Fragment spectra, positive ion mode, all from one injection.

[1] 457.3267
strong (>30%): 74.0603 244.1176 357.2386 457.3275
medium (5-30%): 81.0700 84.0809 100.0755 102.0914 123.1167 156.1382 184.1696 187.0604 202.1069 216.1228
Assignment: Likely formula C24H44N2O6 ([M+H]+, ion C24H45N2O6+). Observed at 2.7 min.
Peak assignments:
  457.3275: C24H45N2O6+ (precursor)
  357.2386: C18H33N2O5+
  244.1176: C11H18NO5+
  216.1228: C10H18NO4+
  202.1069: C9H16NO4+
  187.0604: C8H11O5+
  184.1696: C11H22NO+
  156.1382: C9H18NO+
  123.1167: C9H15+
  102.0914: C5H12NO+
  100.0755: C5H10NO+
  84.0809: C5H10N+
  81.0700: C6H9+
  74.0603: C3H8NO+
Chance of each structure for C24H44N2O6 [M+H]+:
  CC1(C)CC(O)CC(C)(C)N1OC(=O)CCCCC(=O)ON1C(C)(C)CC(O)CC1(C)C 11%
  CCON1C(C)(C)CC(OC(=O)CCC(=O)OC2CC(C)(C)N(O)C(C)(C)C2)CC1(C)C 8%
  CC1(C)CC(OC(=O)CCC(=O)OCCN2C(C)(C)CC(O)CC2(C)C)CC(C)(C)N1O (in silico) 6%
  CCC(CC(=O)OC1CC(C)(C)N(O)C(C)(C)C1)C(=O)OC1CC(C)(C)N(O)C(C)(C)C1 6%
  none of these 69%

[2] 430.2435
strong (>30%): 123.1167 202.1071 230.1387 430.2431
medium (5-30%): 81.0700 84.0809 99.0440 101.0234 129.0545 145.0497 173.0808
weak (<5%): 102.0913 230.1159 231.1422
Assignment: Likely formula C21H35NO8 ([M+H]+, ion C21H36NO8+). Observed at 3.1 min.
Peak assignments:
  430.2431: C21H36NO8+ (precursor)
  230.1387: C11H20NO4+
  202.1071: C9H16NO4+
  173.0808: C8H13O4+
  145.0497: C6H9O4+
  129.0545: C6H9O3+
  123.1167: C9H15+
  102.0913: C5H12NO+
  101.0234: C4H5O3+
  99.0440: C5H7O2+
  84.0809: C5H10N+
  81.0700: C6H9+
Chance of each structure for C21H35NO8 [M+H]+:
  CCOC(=O)CCC(=O)OCCN1C(C)(C)CC(OC(=O)CCC(=O)O)CC1(C)C (in silico) 20%
  none of these 80%

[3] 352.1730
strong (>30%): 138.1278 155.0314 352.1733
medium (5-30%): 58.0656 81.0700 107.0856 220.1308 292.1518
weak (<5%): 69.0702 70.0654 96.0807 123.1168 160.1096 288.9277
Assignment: Likely formula C16H27NO6 ([M+Na]+, ion C16H27NNaO6+). Observed at 5.2 min.
Peak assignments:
  352.1733: C16H27NNaO6+ (precursor)
  292.1518: C14H23NNaO4+ (loss of C2H4O2)
  220.1308: C11H19NNaO2+
  160.1096: C9H15NNa+
  155.0314: C5H8NaO4+
  138.1278: C9H16N+
  123.1168: C9H15+
  107.0856: C8H11+
  96.0807: C6H10N+
  81.0700: C6H9+
  70.0654: C4H8N+
  69.0702: C5H9+
  58.0656: C3H8N+

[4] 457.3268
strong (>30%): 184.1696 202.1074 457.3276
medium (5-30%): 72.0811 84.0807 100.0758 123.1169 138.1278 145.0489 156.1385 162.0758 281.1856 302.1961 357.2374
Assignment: Likely formula C24H44N2O6 ([M+H]+, ion C24H45N2O6+). Observed at 3.3 min.
Peak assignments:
  457.3276: C24H45N2O6+ (precursor)
  357.2374: C18H33N2O5+
  302.1961: C15H28NO5+
  281.1856: C15H25N2O3+
  202.1074: C9H16NO4+
  184.1696: C11H22NO+
  162.0758: C6H12NO4+
  156.1385: C9H18NO+
  145.0489: C6H9O4+
  138.1278: C9H16N+
  123.1169: C9H15+
  100.0758: C5H10NO+
  84.0807: C5H10N+
  72.0811: C4H10N+
Chance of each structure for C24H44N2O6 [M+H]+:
  CCON1C(C)(C)CC(OC(=O)CCC(=O)OC2CC(C)(C)N(O)C(C)(C)C2)CC1(C)C 19%
  CC1(C)CC(O)CC(C)(C)N1OC(=O)CCCCC(=O)ON1C(C)(C)CC(O)CC1(C)C 12%
  CC1(C)CC(OC(=O)CCCCC(=O)OC2CC(C)(C)N(O)C(C)(C)C2)CC(C)(C)N1O 6%
  CC1(C)CCCC(OC(=O)CCC(=O)OC2CC(C)(C)N(O)C(C)(C)C2)CC(C)(C)N1O 3%
  none of these 60%

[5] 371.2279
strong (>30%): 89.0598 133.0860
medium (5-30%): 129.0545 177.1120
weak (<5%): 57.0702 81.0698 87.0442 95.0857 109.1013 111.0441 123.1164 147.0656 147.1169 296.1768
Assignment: Ion formula C16H35O9+; adduct and structure open. Observed at 7.4 min.
Peak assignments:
  177.1120: C8H17O4+
  147.0656: C6H11O4+
  133.0860: C6H13O3+
  129.0545: C6H9O3+
  123.1164: C9H15+
  111.0441: C6H7O2+
  89.0598: C4H9O2+
  81.0698: C6H9+

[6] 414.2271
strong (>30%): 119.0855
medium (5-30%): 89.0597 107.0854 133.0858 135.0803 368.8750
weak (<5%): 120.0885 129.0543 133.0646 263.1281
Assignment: Likely formula C24H28O5 ([M+NH4]+, ion C24H32NO5+). Observed at 6.5 min.
Peak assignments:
  135.0803: C9H11O+
  119.0855: C9H11+
  107.0854: C8H11+

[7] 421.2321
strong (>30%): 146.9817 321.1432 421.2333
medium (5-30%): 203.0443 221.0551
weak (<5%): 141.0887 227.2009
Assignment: Likely formula C18H39O7P ([M+Na]+, ion C18H39NaO7P+). Observed at 6.5 min.
Peak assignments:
  421.2333: C18H39NaO7P+ (precursor)
  321.1432: C12H27NaO6P+
  227.2009: C14H27O2+
  221.0551: C6H15NaO5P+
  203.0443: C6H13NaO4P+
  146.9817: C2H5NaO4P+
  141.0887: C6H14NaO2+

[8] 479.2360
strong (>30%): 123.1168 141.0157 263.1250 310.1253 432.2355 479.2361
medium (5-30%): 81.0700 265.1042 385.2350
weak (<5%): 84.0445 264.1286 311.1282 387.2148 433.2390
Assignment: Likely formula C22H36N2O8 ([M+Na]+, ion C22H36N2NaO8+). Observed at 7.0 min.
Peak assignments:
  479.2361: C22H36N2NaO8+ (precursor)
  385.2350: C19H33N2O6+ (loss of C3H3NaO2)
  310.1253: C13H21NNaO6+
  141.0157: C4H6NaO4+
  123.1168: C9H15+
  81.0700: C6H9+

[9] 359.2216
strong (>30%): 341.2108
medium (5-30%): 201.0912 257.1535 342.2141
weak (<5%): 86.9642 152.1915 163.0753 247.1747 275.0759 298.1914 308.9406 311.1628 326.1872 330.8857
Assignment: Likely formula C22H30O4 ([M+H]+, ion C22H31O4+). Observed at 7.8 min.
Peak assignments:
  341.2108: C22H29O3+ (loss of H2O)
  257.1535: C17H21O2+
  201.0912: C13H13O2+
  163.0753: C10H11O2+
Chance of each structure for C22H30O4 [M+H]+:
  delta(9)-Tetrahydrocannabinolic acid, CCCCCc1cc2c(c(O)c1C(=O)O)C1C=C(C)CCC1C(C)(C)O2 44%
  CCCCCc1cc2c(c(O)c1C(=O)O)C1C3C(CCC3(C)O2)C1(C)C 12%
  CCCCCc1cc2c3c(c1C(=O)O)OC1(C)CCC(C3C1)C(C)(C)O2 8%
  Thca-b, CCCCCc1cc(O)c2c(c1C(=O)O)OC(C)(C)C1CCC(C)=CC21 6%
  CCCCc1cc2c(c(O)c1C(=O)O)C1(C)C=C(C)CCC1C(C)(C)O2 6%
  none of these 24%

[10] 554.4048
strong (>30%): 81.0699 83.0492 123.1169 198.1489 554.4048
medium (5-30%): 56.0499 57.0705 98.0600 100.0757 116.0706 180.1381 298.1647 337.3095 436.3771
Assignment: Likely formula C31H55NO7 ([M+H]+, ion C31H56NO7+). Observed at 8.6 min.
Peak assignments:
  554.4048: C31H56NO7+ (precursor)
  436.3771: C27H50NO3+
  337.3095: C22H41O2+
  298.1647: C15H24NO5+
  198.1489: C11H20NO2+
  180.1381: C11H18NO+
  123.1169: C9H15+
  116.0706: C5H10NO2+
  100.0757: C5H10NO+
  98.0600: C5H8NO+
  83.0492: C5H7O+
  81.0699: C6H9+
  57.0705: C4H9+
  56.0499: C3H6N+

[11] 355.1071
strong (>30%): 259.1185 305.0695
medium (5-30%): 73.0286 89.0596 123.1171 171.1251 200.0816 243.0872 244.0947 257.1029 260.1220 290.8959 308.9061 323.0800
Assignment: Likely formula C14H18N4O5S ([M+H]+, ion C14H19N4O5S+). Observed at 4.1 min.
Peak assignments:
  323.0800: C13H15N4O4S+ (loss of CH4O)
  305.0695: C13H13N4O3S+ (loss of CH6O2)
  259.1185: C13H15N4O2+ (loss of CH4O3S)
  257.1029: C13H13N4O2+ (loss of CH6O3S)
  244.0947: C12H12N4O2+•
  243.0872: C12H11N4O2+
  200.0816: C11H10N3O+
  123.1171: C9H15+
  89.0596: C4H9O2+
  73.0286: C3H5O2+

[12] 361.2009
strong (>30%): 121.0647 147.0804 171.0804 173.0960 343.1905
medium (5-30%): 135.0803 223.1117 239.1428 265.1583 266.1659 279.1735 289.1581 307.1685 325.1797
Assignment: Likely formula C21H28O5 ([M+H]+, ion C21H29O5+). Observed at 3.8 min.
Peak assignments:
  343.1905: C21H27O4+ (loss of H2O)
  325.1797: C21H25O3+ (loss of 2 H2O)
  307.1685: C21H23O2+ (loss of 3 H2O)
  289.1581: C21H21O+ (loss of H8O4)
  279.1735: C20H23O+ (loss of CH6O4)
  266.1659: C19H22O+•
  265.1583: C19H21O+ (loss of C2H8O4)
  239.1428: C17H19O+
  173.0960: C12H13O+
  171.0804: C12H11O+
  147.0804: C10H11O+
  135.0803: C9H11O+
  121.0647: C8H9O+
Chance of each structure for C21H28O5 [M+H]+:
  prednisolone, CC12C=CC(=O)C=C1CCC1C2C(O)CC2(C)C1CCC2(O)C(=O)CO 23%
  CC12C=CC(=O)C=C1C(O)CC1C2CCC2(C)C1CCC2(O)C(=O)CO 4%
  CC12C=CC(=O)C=C1CCC1C2CCC2(C)C(O)(C(=O)CO)CCC12O 3%
  none of these 70%

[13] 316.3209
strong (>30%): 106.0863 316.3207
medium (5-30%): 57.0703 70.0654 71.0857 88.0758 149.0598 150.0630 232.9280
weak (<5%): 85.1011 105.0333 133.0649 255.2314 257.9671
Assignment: Ion formula C19H42NO2+; adduct and structure open. Observed at 6.1 min.
Peak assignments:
  316.3207: C19H42NO2+ (precursor)
  85.1011: C6H13+
  71.0857: C5H11+
  57.0703: C4H9+

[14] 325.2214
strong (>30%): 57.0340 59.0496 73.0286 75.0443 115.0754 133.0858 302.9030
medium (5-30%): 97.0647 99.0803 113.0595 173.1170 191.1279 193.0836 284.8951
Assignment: Likely formula C15H32O7 ([M+H]+, ion C15H33O7+). Observed at 2.9 min.
Peak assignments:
  191.1279: C9H19O4+
  173.1170: C9H17O3+
  133.0858: C6H13O3+
  115.0754: C6H11O2+
  113.0595: C6H9O2+
  99.0803: C6H11O+
  97.0647: C6H9O+
  75.0443: C3H7O2+
  73.0286: C3H5O2+
  59.0496: C3H7O+
  57.0340: C3H5O+
Chance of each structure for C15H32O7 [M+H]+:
  CC(O)COCC(COCC(C)OCC(C)O)OCC(C)O 12%
  CC(O)COC(C)COCC(O)COC(C)COC(C)CO 5%
  none of these 83%

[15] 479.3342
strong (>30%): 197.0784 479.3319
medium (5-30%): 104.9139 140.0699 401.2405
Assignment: Ion formula C26H48NaO6+; adduct and structure open. Likely class: Fatty Acyls. Observed at 7.7 min.
Peak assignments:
  479.3319: C26H48NaO6+ (precursor)
  197.0784: C8H14NaO4+

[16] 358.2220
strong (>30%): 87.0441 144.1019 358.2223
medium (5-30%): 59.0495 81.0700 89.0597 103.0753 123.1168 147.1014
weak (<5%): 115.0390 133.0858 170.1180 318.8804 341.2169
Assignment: Ion formula C18H32NO6+; adduct and structure open. Observed at 2.6 min.
Peak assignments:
  358.2223: C18H32NO6+ (precursor)
  170.1180: C9H16NO2+
  147.1014: C7H15O3+
  144.1019: C7H14NO2+
  133.0858: C6H13O3+
  123.1168: C9H15+
  115.0390: C5H7O3+
  103.0753: C5H11O2+
  89.0597: C4H9O2+
  87.0441: C4H7O2+
  81.0700: C6H9+
  59.0495: C3H7O+

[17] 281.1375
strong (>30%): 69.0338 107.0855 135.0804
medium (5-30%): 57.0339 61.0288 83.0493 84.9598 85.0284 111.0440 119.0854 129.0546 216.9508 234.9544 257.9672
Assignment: Ion formula C15H21O5+; adduct and structure open. Observed at 5.5 min.
Peak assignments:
  135.0804: C9H11O+
  129.0546: C6H9O3+
  119.0854: C9H11+
  111.0440: C6H7O2+
  107.0855: C8H11+
  85.0284: C4H5O2+
  83.0493: C5H7O+
  69.0338: C4H5O+
  61.0288: C2H5O2+
  57.0339: C3H5O+
Chance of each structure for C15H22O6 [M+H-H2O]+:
  Cc1ccc(C2OC(CO)C(O)C(C(O)CO)O2)cc1C 27%
  Cc1ccc(C2OCC(O)C(C(O)C(O)CO)O2)cc1C 9%
  Cc1ccc(C2OCC(O)C(C(O)C(O)CO)O2)c(C)c1 7%
  none of these 57%

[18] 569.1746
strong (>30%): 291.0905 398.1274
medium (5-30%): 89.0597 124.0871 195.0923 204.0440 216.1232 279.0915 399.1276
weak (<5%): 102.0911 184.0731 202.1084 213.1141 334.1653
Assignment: Likely formula C25H28N8O4S2 ([M+H]+, ion C25H29N8O4S2+). Likely class: Benzene and substituted derivatives. Observed at 3.8 min.
Peak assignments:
  398.1274: C19H20N5O3S+
  216.1232: C10H18NO4+
  213.1141: C12H13N4+
  124.0871: C6H10N3+
  102.0911: C5H12NO+
Chance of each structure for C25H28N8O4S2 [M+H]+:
  Cc1cc(C)nc(NS(=O)(=O)c2ccc(NCNc3ccc(S(=O)(=O)Nc4nc(C)cc(C)n4)cc3)cc2)n1 (in silico) 19%
  Cc1cc(NS(=O)(=O)c2ccc(NCNc3ccc(S(=O)(=O)Nc4cc(C)nc(C)n4)cc3)cc2)nc(C)n1 (in silico) 3%
  none of these 78%

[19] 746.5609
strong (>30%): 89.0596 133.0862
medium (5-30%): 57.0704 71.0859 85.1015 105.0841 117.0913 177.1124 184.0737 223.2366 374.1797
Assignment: Likely formula C37H76O13 ([M+NH4]+, ion C37H80NO13+). Likely class: Organooxygen compounds. Observed at 7.3 min.
Peak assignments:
  374.1797: C17H28NO8+
  184.0737: C9H12O4+•
  177.1124: C8H17O4+
  133.0862: C6H13O3+
  117.0913: C6H13O2+
  89.0596: C4H9O2+
  85.1015: C6H13+
  71.0859: C5H11+
  57.0704: C4H9+
Chance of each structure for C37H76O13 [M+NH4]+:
  CCCCCCCCCCCCCOCCOCCOCCOCCOCCOCCOCCOCCOCCOCCOCCOCCO 43%
  CC(C)CCCCCCCCCCOCCOCCOCCOCCOCCOCCOCCOCCOCCOCCOCCOCCO 5%
  none of these 52%

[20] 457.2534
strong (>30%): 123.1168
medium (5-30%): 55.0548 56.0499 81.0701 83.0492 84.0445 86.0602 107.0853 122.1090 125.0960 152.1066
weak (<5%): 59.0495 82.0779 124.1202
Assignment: Ion formula C22H37N2O8+; adduct and structure open. Another ion of the same compound would help confirm this. Observed at 7.0 min.
Peak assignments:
  152.1066: C9H14NO+
  125.0960: C8H13O+
  123.1168: C9H15+
  107.0853: C8H11+
  86.0602: C4H8NO+
  84.0445: C4H6NO+
  83.0492: C5H7O+
  81.0701: C6H9+
  56.0499: C3H6N+
  55.0548: C4H7+

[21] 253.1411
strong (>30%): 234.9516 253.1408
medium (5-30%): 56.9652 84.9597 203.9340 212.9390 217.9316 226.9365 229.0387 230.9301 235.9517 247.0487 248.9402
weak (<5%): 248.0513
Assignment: Not annotated. Observed at 2.6 min.

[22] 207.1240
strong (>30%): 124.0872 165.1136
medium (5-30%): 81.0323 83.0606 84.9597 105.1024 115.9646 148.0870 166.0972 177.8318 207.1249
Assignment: Likely formula C10H14N4O ([M+H]+, ion C10H15N4O+). Observed at 9.4 min.
Peak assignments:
  207.1249: C10H15N4O+ (precursor)
  166.0972: C8H12N3O+ (loss of C2H3N)
  165.1136: C8H13N4+ (loss of C2H2O)
  148.0870: C8H10N3+ (loss of C2H5NO)
  124.0872: C6H10N3+ (loss of C4H5NO)
  83.0606: C4H7N2+

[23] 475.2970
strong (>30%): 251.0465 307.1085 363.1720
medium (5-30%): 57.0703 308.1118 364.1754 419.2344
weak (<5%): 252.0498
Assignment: Likely formula C28H43O4P ([M+H]+, ion C28H44O4P+). Likely class: Organic phosphoric acids and derivatives. Observed at 7.1 min.
Peak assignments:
  419.2344: C24H36O4P+ (loss of C4H8)
  363.1720: C20H28O4P+
  307.1085: C16H20O4P+
  251.0465: C12H12O4P+
  57.0703: C4H9+
Chance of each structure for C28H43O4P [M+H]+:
  bis(2,4-ditert-butylphenyl) hydrogen phosphate, CC(C)(C)c1ccc(OP(=O)(O)Oc2ccc(C(C)(C)C)cc2C(C)(C)C)c(C(C)(C)C)c1 30%
  bis(2,6-ditert-butylphenyl) hydrogen phosphate, CC(C)(C)c1cccc(C(C)(C)C)c1OP(=O)(O)Oc1c(C(C)(C)C)cccc1C(C)(C)C 7%
  CC(C)(C)CC(C)(C)c1ccc(OP(=O)(O)Oc2ccc(C(C)(C)CC(C)(C)C)cc2)cc1 4%
  bis(3,5-ditert-butylphenyl) hydrogen phosphate, CC(C)(C)c1cc(OP(=O)(O)Oc2cc(C(C)(C)C)cc(C(C)(C)C)c2)cc(C(C)(C)C)c1 3%
  none of these 56%

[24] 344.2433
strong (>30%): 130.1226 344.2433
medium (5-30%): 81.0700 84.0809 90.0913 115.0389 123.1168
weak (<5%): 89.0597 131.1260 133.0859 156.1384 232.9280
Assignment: Likely formula C18H33NO5 ([M+H]+, ion C18H34NO5+). Observed at 3.0 min.
Peak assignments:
  344.2433: C18H34NO5+ (precursor)
  156.1384: C9H18NO+
  130.1226: C7H16NO+
  123.1168: C9H15+
  115.0389: C5H7O3+
  90.0913: C4H12NO+
  84.0809: C5H10N+
  81.0700: C6H9+

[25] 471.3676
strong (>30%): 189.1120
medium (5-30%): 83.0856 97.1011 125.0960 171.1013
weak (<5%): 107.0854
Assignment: Tentative composition C27H51O6+. Observed at 7.9 min.
Peak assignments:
  189.1120: C9H17O4+
  171.1013: C9H15O3+
  125.0960: C8H13O+
  97.1011: C7H13+
  83.0856: C6H11+

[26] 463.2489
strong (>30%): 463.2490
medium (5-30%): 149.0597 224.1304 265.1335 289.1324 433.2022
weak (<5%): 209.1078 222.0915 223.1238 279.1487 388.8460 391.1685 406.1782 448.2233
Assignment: Ion formula C30H31N4O+; adduct and structure open. Observed at 5.6 min.
Peak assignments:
  463.2490: C30H31N4O+ (precursor)
  433.2022: C28H25N4O+ (loss of C2H6)
  406.1782: C26H22N4O+•
  391.1685: C26H21N3O+•
  289.1324: C19H17N2O+
  279.1487: C18H19N2O+
  265.1335: C17H17N2O+
  224.1304: C15H16N2+•
  223.1238: C15H15N2+
  222.0915: C15H12NO+
  209.1078: C14H13N2+

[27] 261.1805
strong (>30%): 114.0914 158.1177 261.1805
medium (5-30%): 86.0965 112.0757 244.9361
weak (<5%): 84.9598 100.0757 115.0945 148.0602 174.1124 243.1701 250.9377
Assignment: Likely formula C12H24N2O4 ([M+H]+, ion C12H25N2O4+). Observed at 0.4 min.
Peak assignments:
  261.1805: C12H25N2O4+ (precursor)
  158.1177: C8H16NO2+
  114.0914: C6H12NO+
  112.0757: C6H10NO+
  100.0757: C5H10NO+
  86.0965: C5H12N+

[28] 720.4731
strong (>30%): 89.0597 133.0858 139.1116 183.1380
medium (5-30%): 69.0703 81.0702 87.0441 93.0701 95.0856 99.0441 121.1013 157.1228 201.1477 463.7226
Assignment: Likely formula C33H66O15 ([M+NH4]+, ion C33H70NO15+). Observed at 4.4 min.
Peak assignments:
  201.1477: C11H21O3+
  183.1380: C11H19O2+
  157.1228: C9H17O2+
  139.1116: C9H15O+
  133.0858: C6H13O3+
  121.1013: C9H13+
  99.0441: C5H7O2+
  95.0856: C7H11+
  93.0701: C7H9+
  89.0597: C4H9O2+
  87.0441: C4H7O2+
  81.0702: C6H9+
  69.0703: C5H9+

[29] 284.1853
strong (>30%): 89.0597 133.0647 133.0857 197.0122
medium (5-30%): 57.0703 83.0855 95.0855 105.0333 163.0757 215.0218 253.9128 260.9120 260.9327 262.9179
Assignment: Likely formula C15H22O4 ([M+NH4]+, ion C15H26NO4+). Observed at 4.3 min.
Peak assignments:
  133.0647: C9H9O+
  105.0333: C7H5O+
  95.0855: C7H11+
  83.0855: C6H11+
  57.0703: C4H9+

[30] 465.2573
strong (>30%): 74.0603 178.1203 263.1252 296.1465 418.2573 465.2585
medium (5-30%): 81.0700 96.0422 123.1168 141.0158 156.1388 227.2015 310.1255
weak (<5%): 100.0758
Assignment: Likely formula C22H38N2O7 ([M+Na]+, ion C22H38N2NaO7+). Observed at 4.9 min.
Peak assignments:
  465.2585: C22H38N2NaO7+ (precursor)
  310.1255: C13H21NNaO6+
  296.1465: C13H23NNaO5+
  263.1252: C13H20NaO4+
  227.2015: C14H27O2+
  178.1203: C9H17NNaO+
  156.1388: C9H18NO+
  141.0158: C4H6NaO4+
  123.1168: C9H15+
  100.0758: C5H10NO+
  96.0422: C3H7NNaO+
  81.0700: C6H9+
  74.0603: C3H8NO+

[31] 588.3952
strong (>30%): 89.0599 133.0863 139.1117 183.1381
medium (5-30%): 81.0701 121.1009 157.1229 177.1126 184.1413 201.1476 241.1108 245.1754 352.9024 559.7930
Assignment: Likely formula C27H54O12 ([M+NH4]+, ion C27H58NO12+). Observed at 4.3 min.
Peak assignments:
  245.1754: C13H25O4+
  201.1476: C11H21O3+
  183.1381: C11H19O2+
  177.1126: C8H17O4+
  157.1229: C9H17O2+
  139.1117: C9H15O+
  133.0863: C6H13O3+
  121.1009: C9H13+
  89.0599: C4H9O2+
  81.0701: C6H9+

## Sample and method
Acquired on: Q Exactive
Study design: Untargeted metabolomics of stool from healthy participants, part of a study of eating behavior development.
Method: C18 RP-UHPLC, Q Exactive, positive mode
Run type: blank
Project: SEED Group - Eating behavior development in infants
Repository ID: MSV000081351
